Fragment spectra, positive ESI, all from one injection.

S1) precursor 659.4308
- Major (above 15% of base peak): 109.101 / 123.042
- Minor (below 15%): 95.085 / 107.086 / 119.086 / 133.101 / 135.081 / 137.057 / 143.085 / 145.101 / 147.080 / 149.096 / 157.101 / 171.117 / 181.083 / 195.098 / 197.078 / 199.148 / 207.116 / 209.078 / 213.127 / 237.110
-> Fucoxanthin, CC(=O)OC1CC(C)(C)C(=C=CC(C)=CC=CC(C)=CC=CC=C(C)C=CC=C(C)C(=O)CC23OC2(C)CC(O)CC3(C)C)C(C)(O)C1 or a close isomer (C42H58O6, [M+H]+). (p = 0.91). tR 11.0 min.
Candidates for C42H58O6 [M+H]+, with the chance of each: 0.25 Fucoxanthin, CC(=O)OC1CC(C)(C)C(=C=CC(C)=CC=CC(C)=CC=CC=C(C)C=CC=C(C)C(=O)CC23OC2(C)CC(O)CC3(C)C)C(C)(O)C1; 0.75 none of these
Peaks: 95.085 C7H11+; 107.086 C8H11+; 109.101 C8H13+; 119.086 C9H11+; 133.101 C10H13+; 135.081 C9H11O+; 143.085 C11H11+; 145.101 C11H13+; 147.080 C10H11O+; 149.096 C10H13O+; 157.101 C12H13+; 171.117 C13H15+; 199.148 C15H19+; 207.116 C16H15+; 213.127 C15H17O+

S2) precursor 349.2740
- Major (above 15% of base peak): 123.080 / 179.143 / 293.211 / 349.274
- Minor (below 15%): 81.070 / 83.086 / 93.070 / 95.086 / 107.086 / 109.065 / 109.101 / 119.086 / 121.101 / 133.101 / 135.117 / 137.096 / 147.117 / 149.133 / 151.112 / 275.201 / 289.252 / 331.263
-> Ion C22H37O3+, likely [M+H]+ of C22H36O3; structure open. (p = 0.75). tR 11.2 min.
Candidates for C22H36O3 [M+H]+, with the chance of each: 0.24 12,15-Epoxy-13,14-dimethyleicosa-10,12,14-trienoic acid, CCCCCc1oc(C=CCCCCCCCCC(=O)O)c(C)c1C; 0.76 none of these
Peaks: 81.070 C6H9+; 83.086 C6H11+; 93.070 C7H9+; 95.086 C7H11+; 107.086 C8H11+; 109.065 C7H9O+; 109.101 C8H13+; 119.086 C9H11+; 121.101 C9H13+; 123.080 C8H11O+; 133.101 C10H13+; 135.117 C10H15+; 137.096 C9H13O+; 147.117 C11H15+; 149.133 C11H17+; 151.112 C10H15O+; 179.143 C12H19O+; 275.201 C18H27O2+; 289.252 C20H33O+; 293.211 C18H29O3+; 331.263 C22H35O2+; 349.274 C22H37O3+ (precursor)

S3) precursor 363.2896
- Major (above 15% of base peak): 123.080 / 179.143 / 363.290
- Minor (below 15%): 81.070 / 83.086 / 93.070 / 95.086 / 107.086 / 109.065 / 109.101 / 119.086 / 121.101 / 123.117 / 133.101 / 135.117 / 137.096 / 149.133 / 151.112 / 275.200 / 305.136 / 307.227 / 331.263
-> Composition C23H39O3+; not identified further. (p = 0.98). tR 11.2 min.
Peaks: 81.070 C6H9+; 83.086 C6H11+; 93.070 C7H9+; 95.086 C7H11+; 107.086 C8H11+; 109.065 C7H9O+; 109.101 C8H13+; 119.086 C9H11+; 121.101 C9H13+; 123.080 C8H11O+; 123.117 C9H15+; 133.101 C10H13+; 135.117 C10H15+; 137.096 C9H13O+; 149.133 C11H17+; 151.112 C10H15O+; 179.143 C12H19O+; 275.200 C18H27O2+; 307.227 C19H31O3+; 331.263 C22H35O2+; 363.290 C23H39O3+ (precursor)

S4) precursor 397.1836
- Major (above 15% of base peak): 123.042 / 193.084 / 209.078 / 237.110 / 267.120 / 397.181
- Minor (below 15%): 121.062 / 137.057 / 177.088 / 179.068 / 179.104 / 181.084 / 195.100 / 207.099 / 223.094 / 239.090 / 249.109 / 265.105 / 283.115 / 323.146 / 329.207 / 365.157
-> Ion C18H30NaO8+, likely [M+Na]+ of C18H30O8; structure open. (p = 0.91). tR 11.1 min.
Peaks: 121.062 C6H10NaO+; 123.042 C5H8NaO2+; 137.057 C6H10NaO2+; 177.088 C9H14NaO2+; 179.068 C8H12NaO3+; 179.104 C9H16NaO2+; 181.084 C8H14NaO3+; 193.084 C9H14NaO3+; 195.100 C9H16NaO3+; 207.099 C10H16NaO3+; 209.078 C9H14NaO4+; 223.094 C10H16NaO4+; 237.110 C11H18NaO4+; 239.090 C10H16NaO5+; 249.109 C12H18NaO4+; 265.105 C12H18NaO5+; 267.120 C12H20NaO5+; 283.115 C12H20NaO6+; 323.146 C15H24NaO6+; 365.157 C17H26NaO7+; 397.181 C18H30NaO8+ (precursor)

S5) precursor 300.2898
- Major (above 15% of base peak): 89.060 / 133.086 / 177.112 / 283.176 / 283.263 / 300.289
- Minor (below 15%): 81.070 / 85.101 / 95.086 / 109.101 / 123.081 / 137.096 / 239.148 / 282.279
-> Composition C18H38NO2+; not identified further. (p = 1.00). tR 11.0 min.
Peaks: 81.070 C6H9+; 85.101 C6H13+; 95.086 C7H11+; 109.101 C8H13+; 123.081 C8H11O+; 137.096 C9H13O+; 282.279 C18H36NO+; 283.263 C18H35O2+; 300.289 C18H38NO2+ (precursor)

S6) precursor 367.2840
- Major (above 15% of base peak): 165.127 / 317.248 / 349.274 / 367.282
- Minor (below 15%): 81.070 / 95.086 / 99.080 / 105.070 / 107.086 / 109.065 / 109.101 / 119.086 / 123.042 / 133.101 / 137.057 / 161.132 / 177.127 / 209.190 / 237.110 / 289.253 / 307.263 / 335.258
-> No annotation. tR 11.0 min.

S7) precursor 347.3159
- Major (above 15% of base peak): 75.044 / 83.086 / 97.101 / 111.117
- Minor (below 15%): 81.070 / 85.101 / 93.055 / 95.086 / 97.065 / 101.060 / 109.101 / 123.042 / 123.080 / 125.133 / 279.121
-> Ion C20H43O4+, likely [M+H]+ of C20H42O4; structure open. (p = 0.97). tR 11.3 min.
Candidates for C20H42O4 [M+H]+, with the chance of each: 0.09 3-(2-hydroxyheptadecoxy)propane-1,2-diol, CCCCCCCCCCCCCCCC(O)COCC(O)CO; 0.03 1-O-(2R-methoxy-hexadecyl)-glycerol, CCCCCCCCCCCCCCC(COCC(O)CO)OC; 0.88 none of these
Peaks: 75.044 C3H7O2+; 81.070 C6H9+; 83.086 C6H11+; 85.101 C6H13+; 93.055 C3H9O3+; 95.086 C7H11+; 97.065 C6H9O+; 97.101 C7H13+; 101.060 C5H9O2+; 109.101 C8H13+; 111.117 C8H15+; 123.080 C8H11O+; 125.133 C9H17+

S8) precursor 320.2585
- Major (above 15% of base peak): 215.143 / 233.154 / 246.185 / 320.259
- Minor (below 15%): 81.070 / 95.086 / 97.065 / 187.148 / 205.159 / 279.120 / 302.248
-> Ion C20H34NO2+, likely [M+H]+ of C20H33NO2; structure open. (p = 0.92). tR 11.2 min.
Candidates for C20H33NO2 [M+H]+, with the chance of each: 0.17 C=C1CCCC2(C)CC3OC(=O)C(CNCCC(C)C)C3CC12 (in silico); 0.83 none of these
Peaks: 81.070 C6H9+; 95.086 C7H11+; 97.065 C6H9O+; 187.148 C14H19+; 205.159 C14H21O+; 233.154 C15H21O2+; 246.185 C16H24NO+; 302.248 C20H32NO+; 320.259 C20H34NO2+ (precursor)

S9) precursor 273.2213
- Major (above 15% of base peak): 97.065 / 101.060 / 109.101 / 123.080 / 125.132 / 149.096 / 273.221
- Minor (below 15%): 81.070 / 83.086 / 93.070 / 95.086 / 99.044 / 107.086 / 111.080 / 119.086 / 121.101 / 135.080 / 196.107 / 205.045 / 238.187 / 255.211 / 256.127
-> Composition C19H29O+; not identified further. (p = 0.97). tR 11.2 min.
Peaks: 81.070 C6H9+; 83.086 C6H11+; 93.070 C7H9+; 95.086 C7H11+; 97.065 C6H9O+; 107.086 C8H11+; 109.101 C8H13+; 111.080 C7H11O+; 119.086 C9H11+; 121.101 C9H13+; 123.080 C8H11O+; 125.132 C9H17+; 135.080 C9H11O+; 149.096 C10H13O+; 255.211 C19H27+; 273.221 C19H29O+ (precursor)

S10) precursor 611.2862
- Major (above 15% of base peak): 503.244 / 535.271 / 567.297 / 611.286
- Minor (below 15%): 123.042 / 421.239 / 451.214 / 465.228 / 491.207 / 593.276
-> Ion C35H39N4O6+, likely [M+H]+ of C35H38N4O6; structure open. Class: Tetrapyrroles and derivatives. (p = 0.97). tR 11.3 min.
Candidates for C35H38N4O6 [M+H]+, with the chance of each: 0.19 CCC1c2cc3[nH]c4c(c3C)C(=O)C(C(=O)O)c4c3nc(cc4[nH]c(cc(n2)C1C)c(C(C)=O)c4C)C(C)C3CCC(=O)OC; 0.04 CCC1c2cc3[nH]c4c(c3C)C(=O)C(C(=O)OC)c4c3nc(cc4[nH]c(cc(n2)C1C)c(C(C)=O)c4C)C(C)C3CCC(=O)O; 0.77 none of these
Peaks: 421.239 C28H29N4+; 491.207 C30H27N4O3+; 535.271 C33H35N4O3+; 567.297 C34H39N4O4+; 593.276 C35H37N4O5+; 611.286 C35H39N4O6+ (precursor)

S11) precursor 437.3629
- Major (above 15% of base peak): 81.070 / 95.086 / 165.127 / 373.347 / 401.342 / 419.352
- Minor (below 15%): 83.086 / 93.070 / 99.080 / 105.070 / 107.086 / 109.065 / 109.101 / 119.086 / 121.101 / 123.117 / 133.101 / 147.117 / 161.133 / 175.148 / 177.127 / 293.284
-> Composition C27H49O4+; not identified further. (p = 0.99). tR 11.4 min.
Peaks: 81.070 C6H9+; 83.086 C6H11+; 93.070 C7H9+; 95.086 C7H11+; 99.080 C6H11O+; 105.070 C8H9+; 107.086 C8H11+; 109.065 C7H9O+; 109.101 C8H13+; 119.086 C9H11+; 121.101 C9H13+; 123.117 C9H15+; 133.101 C10H13+; 147.117 C11H15+; 161.133 C12H17+; 165.127 C11H17O+; 175.148 C13H19+; 177.127 C12H17O+; 293.284 C20H37O+; 373.347 C26H45O+; 401.342 C27H45O2+; 419.352 C27H47O3+

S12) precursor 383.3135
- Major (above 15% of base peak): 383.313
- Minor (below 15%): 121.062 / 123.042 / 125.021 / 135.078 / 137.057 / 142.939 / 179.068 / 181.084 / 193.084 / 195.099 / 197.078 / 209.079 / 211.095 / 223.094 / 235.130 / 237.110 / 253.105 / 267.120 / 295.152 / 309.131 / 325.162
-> Unassigned. tR 11.6 min.

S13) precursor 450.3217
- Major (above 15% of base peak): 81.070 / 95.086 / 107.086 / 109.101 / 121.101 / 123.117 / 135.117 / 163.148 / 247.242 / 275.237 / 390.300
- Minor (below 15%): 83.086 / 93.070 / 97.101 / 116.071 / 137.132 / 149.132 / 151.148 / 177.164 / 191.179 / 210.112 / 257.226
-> Composition C26H44NO5+; not identified further. (p = 0.99). tR 11.1 min.
Peaks: 81.070 C6H9+; 83.086 C6H11+; 93.070 C7H9+; 95.086 C7H11+; 97.101 C7H13+; 107.086 C8H11+; 109.101 C8H13+; 116.071 C5H10NO2+; 121.101 C9H13+; 123.117 C9H15+; 135.117 C10H15+; 137.132 C10H17+; 149.132 C11H17+; 151.148 C11H19+; 163.148 C12H19+; 177.164 C13H21+; 191.179 C14H23+; 210.112 C11H16NO3+; 247.242 C18H31+; 257.226 C19H29+; 275.237 C19H31O+; 390.300 C24H40NO3+

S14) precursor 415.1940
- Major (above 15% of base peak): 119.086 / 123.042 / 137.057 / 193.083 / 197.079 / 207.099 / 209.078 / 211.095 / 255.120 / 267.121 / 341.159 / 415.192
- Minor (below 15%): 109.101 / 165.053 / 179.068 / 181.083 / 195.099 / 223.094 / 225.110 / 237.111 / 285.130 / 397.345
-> Composition C18H32NaO9+; not identified further. Another ion of the same compound would help confirm this. (p = 0.93). tR 12.0 min.
Peaks: 109.101 C8H13+; 119.086 C9H11+; 123.042 C5H8NaO2+; 137.057 C6H10NaO2+; 165.053 C7H10NaO3+; 179.068 C8H12NaO3+; 181.083 C8H14NaO3+; 193.083 C9H14NaO3+; 195.099 C9H16NaO3+; 197.079 C8H14NaO4+; 207.099 C10H16NaO3+; 209.078 C9H14NaO4+; 211.095 C9H16NaO4+; 223.094 C10H16NaO4+; 225.110 C10H18NaO4+; 255.120 C11H20NaO5+; 267.121 C12H20NaO5+; 341.159 C17H25O7+; 415.192 C18H32NaO9+ (precursor)

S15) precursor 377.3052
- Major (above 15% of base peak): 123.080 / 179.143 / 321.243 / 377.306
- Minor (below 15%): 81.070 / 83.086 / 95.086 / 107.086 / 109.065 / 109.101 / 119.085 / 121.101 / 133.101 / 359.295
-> Composition C24H41O3+; not identified further. (p = 0.99). tR 11.0 min.
Peaks: 81.070 C6H9+; 83.086 C6H11+; 95.086 C7H11+; 107.086 C8H11+; 109.065 C7H9O+; 109.101 C8H13+; 119.085 C9H11+; 121.101 C9H13+; 123.080 C8H11O+; 133.101 C10H13+; 179.143 C12H19O+; 321.243 C20H33O3+; 359.295 C24H39O2+; 377.306 C24H41O3+ (precursor)

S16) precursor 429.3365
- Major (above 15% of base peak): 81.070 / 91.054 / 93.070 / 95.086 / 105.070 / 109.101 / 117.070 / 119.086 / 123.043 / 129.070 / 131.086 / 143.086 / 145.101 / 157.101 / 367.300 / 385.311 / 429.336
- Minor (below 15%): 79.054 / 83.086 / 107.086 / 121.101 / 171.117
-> Composition C28H45O3+; not identified further. (p = 0.99). tR 11.6 min.
Peaks: 79.054 C6H7+; 81.070 C6H9+; 83.086 C6H11+; 91.054 C7H7+; 93.070 C7H9+; 95.086 C7H11+; 105.070 C8H9+; 107.086 C8H11+; 109.101 C8H13+; 117.070 C9H9+; 119.086 C9H11+; 121.101 C9H13+; 129.070 C10H9+; 131.086 C10H11+; 143.086 C11H11+; 145.101 C11H13+; 157.101 C12H13+; 171.117 C13H15+; 367.300 C26H39O+; 385.311 C26H41O2+; 429.336 C28H45O3+ (precursor)

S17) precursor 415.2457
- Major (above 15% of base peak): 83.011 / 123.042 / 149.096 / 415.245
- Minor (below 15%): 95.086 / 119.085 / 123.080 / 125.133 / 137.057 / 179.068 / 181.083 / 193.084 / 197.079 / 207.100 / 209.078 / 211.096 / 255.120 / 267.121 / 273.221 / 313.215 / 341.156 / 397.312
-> Ion C23H36NaO5+, likely [M+Na]+ of C23H36O5; structure open. (p = 0.95). tR 11.2 min.
Candidates for C23H36O5 [M+Na]+, with the chance of each: 0.11 CC=C1C2C(OC(C)=O)OC(OC(C)=O)C2CCC1C1(C)CCCC(C)(C)C1; 0.89 none of these
Peaks: 83.011 C2H4NaO2+; 95.086 C7H11+; 119.085 C9H11+; 123.042 C5H8NaO2+; 123.080 C8H11O+; 125.133 C9H17+; 137.057 C6H10NaO2+; 149.096 C10H13O+; 179.068 C8H12NaO3+; 181.083 C8H14NaO3+; 193.084 C9H14NaO3+; 197.079 C8H14NaO4+; 207.100 C10H16NaO3+; 209.078 C9H14NaO4+; 211.096 C11H15O4+; 255.120 C11H20NaO5+; 267.121 C12H20NaO5+; 273.221 C19H29O+; 313.215 C19H30NaO2+; 415.245 C23H36NaO5+ (precursor)

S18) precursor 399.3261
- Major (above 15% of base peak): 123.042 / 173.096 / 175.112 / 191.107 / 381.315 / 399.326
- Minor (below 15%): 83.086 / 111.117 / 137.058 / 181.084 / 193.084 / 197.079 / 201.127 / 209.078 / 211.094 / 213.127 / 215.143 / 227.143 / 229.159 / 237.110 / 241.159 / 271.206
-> Composition C27H43O2+; not identified further. (p = 1.00). tR 11.8 min.
Peaks: 83.086 C6H11+; 111.117 C8H15+; 173.096 C12H13O+; 175.112 C12H15O+; 191.107 C12H15O2+; 201.127 C14H17O+; 213.127 C15H17O+; 215.143 C15H19O+; 227.143 C16H19O+; 229.159 C16H21O+; 241.159 C17H21O+; 271.206 C19H27O+; 381.315 C27H41O+; 399.326 C27H43O2+ (precursor)

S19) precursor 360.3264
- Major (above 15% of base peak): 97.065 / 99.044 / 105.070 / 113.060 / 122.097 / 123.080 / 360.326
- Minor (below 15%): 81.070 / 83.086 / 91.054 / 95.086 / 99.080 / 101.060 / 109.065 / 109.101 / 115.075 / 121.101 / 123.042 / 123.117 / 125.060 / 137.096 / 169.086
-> Ion C24H42NO+, likely [M+H]+ of C24H41NO; structure open. (p = 0.93). tR 11.8 min.
Candidates for C24H41NO [M+H]+, with the chance of each: 0.19 C16 0 N-Acyl 2-phenylethylamine, CCCCCCCCCCCCCCCC(=O)NCCc1ccccc1; 0.81 none of these
Peaks: 81.070 C6H9+; 83.086 C6H11+; 91.054 C7H7+; 95.086 C7H11+; 97.065 C6H9O+; 99.080 C6H11O+; 105.070 C8H9+; 109.065 C7H9O+; 109.101 C8H13+; 121.101 C9H13+; 122.097 C8H12N+; 123.080 C8H11O+; 123.117 C9H15+; 137.096 C9H13O+; 360.326 C24H42NO+ (precursor)

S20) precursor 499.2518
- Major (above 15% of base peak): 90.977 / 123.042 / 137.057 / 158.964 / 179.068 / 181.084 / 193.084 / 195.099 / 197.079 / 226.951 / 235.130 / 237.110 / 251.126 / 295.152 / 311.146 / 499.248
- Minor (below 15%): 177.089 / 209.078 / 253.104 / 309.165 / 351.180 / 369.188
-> No confident match or formula. tR 12.0 min.

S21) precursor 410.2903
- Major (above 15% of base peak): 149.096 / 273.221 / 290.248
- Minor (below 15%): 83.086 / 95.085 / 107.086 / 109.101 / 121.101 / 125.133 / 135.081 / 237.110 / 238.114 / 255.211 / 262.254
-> Composition C23H40NO5+; not identified further. (p = 1.00). tR 11.2 min.
Peaks: 83.086 C6H11+; 95.085 C7H11+; 107.086 C8H11+; 109.101 C8H13+; 121.101 C9H13+; 125.133 C9H17+; 135.081 C9H11O+; 149.096 C10H13O+; 262.254 C18H32N+; 273.221 C19H29O+; 290.248 C19H32NO+

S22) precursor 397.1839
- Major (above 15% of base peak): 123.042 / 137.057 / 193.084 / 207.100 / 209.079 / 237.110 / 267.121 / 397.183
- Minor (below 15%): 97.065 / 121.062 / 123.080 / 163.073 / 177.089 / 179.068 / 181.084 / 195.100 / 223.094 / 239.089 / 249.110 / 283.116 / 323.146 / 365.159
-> Ion C18H30NaO8+, likely [M+Na]+ of C18H30O8; structure open. (p = 0.90). tR 12.1 min.
Peaks: 97.065 C6H9O+; 121.062 C6H10NaO+; 123.042 C5H8NaO2+; 123.080 C8H11O+; 137.057 C6H10NaO2+; 163.073 C8H12NaO2+; 177.089 C9H14NaO2+; 179.068 C8H12NaO3+; 181.084 C8H14NaO3+; 193.084 C9H14NaO3+; 195.100 C9H16NaO3+; 207.100 C10H16NaO3+; 209.079 C9H14NaO4+; 223.094 C10H16NaO4+; 237.110 C11H18NaO4+; 239.089 C10H16NaO5+; 249.110 C12H18NaO4+; 267.121 C12H20NaO5+; 283.116 C12H20NaO6+; 323.146 C15H24NaO6+; 397.183 C18H30NaO8+ (precursor)

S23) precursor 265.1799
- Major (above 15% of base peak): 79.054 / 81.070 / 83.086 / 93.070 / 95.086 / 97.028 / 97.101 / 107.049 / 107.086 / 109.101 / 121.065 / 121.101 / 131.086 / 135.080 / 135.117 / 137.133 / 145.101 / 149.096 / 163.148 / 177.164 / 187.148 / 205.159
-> Composition C16H25O3+; not identified further. (p = 0.99). tR 11.1 min.
Peaks: 79.054 C6H7+; 81.070 C6H9+; 83.086 C6H11+; 93.070 C7H9+; 95.086 C7H11+; 97.028 C5H5O2+; 97.101 C7H13+; 107.049 C7H7O+; 107.086 C8H11+; 109.101 C8H13+; 121.065 C8H9O+; 121.101 C9H13+; 131.086 C10H11+; 135.080 C9H11O+; 135.117 C10H15+; 137.133 C10H17+; 145.101 C11H13+; 149.096 C10H13O+; 163.148 C12H19+; 177.164 C13H21+; 187.148 C14H19+; 205.159 C14H21O+

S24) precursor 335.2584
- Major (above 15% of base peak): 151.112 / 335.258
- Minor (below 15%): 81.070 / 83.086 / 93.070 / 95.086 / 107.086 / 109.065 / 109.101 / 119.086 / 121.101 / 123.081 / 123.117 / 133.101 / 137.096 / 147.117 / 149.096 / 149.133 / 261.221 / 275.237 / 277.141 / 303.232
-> Composition C21H35O3+; not identified further. (p = 1.00). tR 11.4 min.
Peaks: 81.070 C6H9+; 83.086 C6H11+; 93.070 C7H9+; 95.086 C7H11+; 107.086 C8H11+; 109.065 C7H9O+; 109.101 C8H13+; 119.086 C9H11+; 121.101 C9H13+; 123.081 C8H11O+; 123.117 C9H15+; 133.101 C10H13+; 137.096 C9H13O+; 147.117 C11H15+; 149.096 C10H13O+; 149.133 C11H17+; 151.112 C10H15O+; 261.221 C18H29O+; 275.237 C19H31O+; 303.232 C20H31O2+; 335.258 C21H35O3+ (precursor)

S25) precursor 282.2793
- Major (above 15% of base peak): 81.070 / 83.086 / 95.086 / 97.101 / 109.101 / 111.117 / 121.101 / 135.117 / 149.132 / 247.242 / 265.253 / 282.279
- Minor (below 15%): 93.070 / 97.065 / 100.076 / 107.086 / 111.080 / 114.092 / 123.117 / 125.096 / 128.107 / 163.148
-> FA 18:1 amide, C18H35NO, [M+H]+ (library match). The chain is known only by its carbons and double bonds. tR 11.2 min.
Peaks: 81.070 C6H9+; 83.086 C6H11+; 93.070 C7H9+; 95.086 C7H11+; 97.065 C6H9O+; 97.101 C7H13+; 100.076 C5H10NO+; 107.086 C8H11+; 109.101 C8H13+; 111.080 C7H11O+; 111.117 C8H15+; 114.092 C6H12NO+; 121.101 C9H13+; 123.117 C9H15+; 125.096 C8H13O+; 128.107 C7H14NO+; 135.117 C10H15+; 149.132 C11H17+; 247.242 C18H31+; 265.253 C18H33O+; 282.279 C18H36NO+ (precursor)

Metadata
Species named by the depositors: Coral
Instrument: Q Exactive
Study design: Non-targeted metabolomics of coral fractions separated into mitochondria and algal symbiont organelle preparations. Samples include whole coral, mitochondrial and symbiont fractions, some at several time points (T1, T2, T4, T16).
Study: Coral Organelles
Tags: Coral, non-targted metabolomics
